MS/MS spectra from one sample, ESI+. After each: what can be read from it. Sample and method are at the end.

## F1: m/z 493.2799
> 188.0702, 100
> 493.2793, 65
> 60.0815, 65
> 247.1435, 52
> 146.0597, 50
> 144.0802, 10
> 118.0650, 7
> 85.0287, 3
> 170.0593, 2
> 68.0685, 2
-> The ion is C28H37N4O4+. Confidence 0.97. Eluted at 5.1 min.
Annotated peaks: 60.0815 = C3H10N+ | 118.0650 = C8H8N+ | 144.0802 = C10H10N+ | 146.0597 = C9H8NO+ | 188.0702 = C11H10NO2+ | 493.2793 = precursor

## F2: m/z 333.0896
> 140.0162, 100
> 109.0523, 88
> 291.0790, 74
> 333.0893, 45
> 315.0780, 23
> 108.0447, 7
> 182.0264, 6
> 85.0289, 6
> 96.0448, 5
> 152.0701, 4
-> C16H17N2O4S+; most likely C16H16N2O4S as [M+H]+. No structure assigned. Confidence 0.98. Eluted at 5.3 min.
Annotated peaks: 85.0289 = C4H5O2+ | 96.0448 = C5H6NO+ | 108.0447 = C6H6NO+ | 109.0523 = C6H7NO+• | 140.0162 = C6H6NOS+ | 152.0701 = C8H10NO2+ | 182.0264 = C8H8NO2S+ | 333.0893 = precursor

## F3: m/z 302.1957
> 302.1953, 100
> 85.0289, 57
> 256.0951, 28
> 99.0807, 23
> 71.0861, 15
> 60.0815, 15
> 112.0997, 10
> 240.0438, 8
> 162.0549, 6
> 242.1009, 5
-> [M+H]+ of CAR 8:1;O, C15H27NO5 (rule-based lipid annotation). Eluted at 5.4 min.
Annotated peaks: 60.0815 = C3H10N+ | 71.0861 = C5H11+ | 85.0289 = C4H5O2+ | 99.0807 = C6H11O+ | 162.0549 = C9H8NO2+ | 302.1953 = precursor

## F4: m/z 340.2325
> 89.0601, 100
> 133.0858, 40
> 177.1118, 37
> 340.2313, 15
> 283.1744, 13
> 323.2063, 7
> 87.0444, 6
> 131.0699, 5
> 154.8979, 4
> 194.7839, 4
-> C15H34NO7+; most likely C15H30O7 as [M+NH4]+. No structure assigned. Confidence 0.94. Eluted at 5.8 min.
Annotated peaks: 87.0444 = C4H7O2+ | 89.0601 = C4H9O2+ | 131.0699 = C6H11O3+ | 133.0858 = C6H13O3+ | 177.1118 = C8H17O4+ | 323.2063 = C15H31O7+ loss of NH3 | 340.2313 = precursor
Structure candidates for C15H30O7 [M+NH4]+, most likely first: C=C(C)OCCOCCOCCOCCOCCOCCO: 0.17 | CC=COCCOCCOCCOCCOCCOCCO: 0.09 | CC1(C)OCCOCCOCCOCCOCCOCCO1 (in silico): 0.05 | not listed: 0.69

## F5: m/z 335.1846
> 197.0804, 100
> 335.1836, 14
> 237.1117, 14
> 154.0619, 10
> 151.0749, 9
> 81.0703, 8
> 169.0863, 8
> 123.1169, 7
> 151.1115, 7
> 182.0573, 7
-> The ion is C19H27O5+. Class: Prenol lipids. Confidence 1.00. Eluted at 6.0 min.
Annotated peaks: 81.0703 = C6H9+ | 123.1169 = C9H15+ | 151.0749 = C9H11O2+ | 151.1115 = C10H15O+ | 154.0619 = C8H10O3+• | 169.0863 = C9H13O3+ | 197.0804 = C10H13O4+ | 237.1117 = C13H17O4+ loss of C6H10O | 335.1836 = precursor

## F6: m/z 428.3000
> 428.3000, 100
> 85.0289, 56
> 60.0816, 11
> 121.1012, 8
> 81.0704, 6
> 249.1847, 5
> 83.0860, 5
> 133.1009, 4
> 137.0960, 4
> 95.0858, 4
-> acylcarnitine; CAR 16:2;O2; C23H41NO6; [M+H]+. The places of the oxygens and of any double bond are not determined. Eluted at 6.4 min.
Annotated peaks: 60.0816 = C3H10N+ | 81.0704 = C6H9+ | 83.0860 = C6H11+ | 85.0289 = C4H5O2+ | 95.0858 = C7H11+ | 121.1012 = C9H13+ | 133.1009 = C10H13+ | 137.0960 = C9H13O+ | 249.1847 = C16H25O2+ | 428.3000 = precursor

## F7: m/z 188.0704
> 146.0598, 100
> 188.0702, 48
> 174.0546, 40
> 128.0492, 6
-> The ion is C11H10NO2+. Confidence 1.00. Eluted at 6.4 min.
Annotated peaks: 128.0492 = C9H6N+ loss of C2H4O2 | 146.0598 = C9H8NO+ loss of C2H2O | 174.0546 = C10H8NO2+ loss of CH2 | 188.0702 = precursor

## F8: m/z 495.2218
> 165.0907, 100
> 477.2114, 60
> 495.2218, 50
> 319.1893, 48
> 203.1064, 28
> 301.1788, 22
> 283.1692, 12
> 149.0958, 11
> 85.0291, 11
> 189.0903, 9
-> The ion is C25H35O10+. Confidence 0.94. Eluted at 6.4 min.
Annotated peaks: 85.0291 = C4H5O2+ | 149.0958 = C10H13O+ | 165.0907 = C10H13O2+ | 203.1064 = C13H15O2+ | 283.1692 = C19H23O2+ | 477.2114 = C25H33O9+ loss of H2O | 495.2218 = precursor

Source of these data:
Species: Homo sapiens
Study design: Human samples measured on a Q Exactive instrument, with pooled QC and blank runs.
Sample metadata: method: Q Exactive
Dataset: data grenoble-08-06-2020-blabla
